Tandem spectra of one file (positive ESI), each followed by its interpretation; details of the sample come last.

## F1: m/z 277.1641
{"msms": [[69.0690, 10, "C5H9+"], [81.0685, 24, "C6H9+ (C7H16O6 lost)"], [93.0717, 12], [97.0634, 6, "C6H9O+ (C7H16O5 lost)"], [97.1058, 4], [101.0581, 12, "C5H9O2+ (C8H16O4 lost)"], [107.0845, 25, "C8H11+ (C5H14O6 lost)"], [125.0967, 11, "C8H13O+ (C5H12O5 lost)"], [139.1048, 45], [215.1258, 100, "C11H19O4+ (C2H6O2 lost)"], [259.1591, 62]]}
Assignment: Ion C13H25O6+, likely [M+H]+ of C13H24O6; structure open. (p = 0.95). Elutes at 15.1 min.
Candidates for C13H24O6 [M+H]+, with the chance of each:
  bis(2-hydroxyethyl) nonanedioate, O=C(CCCCCCCC(=O)OCCO)OCCO: 0.48
  9-[2-(2-hydroxyethoxy)ethoxy]-9-oxononanoic acid, O=C(O)CCCCCCCC(=O)OCCOCCO: 0.10
  other: 0.42

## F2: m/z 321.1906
{"msms": [[55.0557, 16, "C4H7+"], [83.0840, 33, "C6H11+"], [89.0584, 24, "C4H9O2+"], [97.0643, 5, "C6H9O+"], [99.0441, 5, "C5H7O2+"], [107.0814, 41], [109.0985, 4], [125.0956, 4], [171.0992, 23, "C9H15O3+ (C6H14O4 lost)"], [197.1186, 5], [215.1291, 100, "C11H19O4+ (C4H10O3 lost)"], [219.1288, 8], [259.1470, 17]]}
Assignment: Ion C15H29O7+, likely [M+H]+ of C15H28O7; structure open. (p = 0.93). Elutes at 16.1 min.
Candidates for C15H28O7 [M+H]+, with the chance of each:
  O=C(O)CCCCCCCC(=O)OCCOCCOCCO (in silico): 0.12
  O=C(CCCCCCCC(=O)OCCOCCO)OCCO (in silico): 0.08
  other: 0.80

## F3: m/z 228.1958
{"msms": [[71.0886, 14], [77.0361, 3], [79.0683, 3], [81.0765, 3], [94.0728, 11], [98.0975, 14, "C6H12N+ (C7H14O2 lost)"], [117.9323, 7], [156.1391, 3], [185.0885, 14], [192.1709, 29], [210.1844, 100, "C13H24NO+ (H2O lost)"]]}
Assignment: The ion is C13H26NO2+. (p = 0.92). Elutes at 17.1 min.
Candidates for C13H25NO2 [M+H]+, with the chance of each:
  1-(2-hydroxycycloheptyl)-3-methylpiperidin-3-ol, CC1(O)CCCN(C2CCCCCC2O)C1: 0.20
  1-(2-hydroxycycloheptyl)-3-methylpiperidin-4-ol, CC1CN(C2CCCCCC2O)CCC1O: 0.05
  other: 0.75

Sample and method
Source: Streptomyces sp.
MS platform: 6530A Q-TOF LC/MS
Study design: Extracts of environmental Streptomyces and Nocardia actinobacterial isolates from Mexico were profiled by LC-MS/MS for natural products discovery. The design is a survey of isolates without treatment groups.
Sample: strain: KL111A; latitude and longitude as deposited: 18.06 N, 89.48 W
Data set: Mexican Actinobacterial Isolates
Keywords: Streptomyces, Nocardia, Natural products
Repository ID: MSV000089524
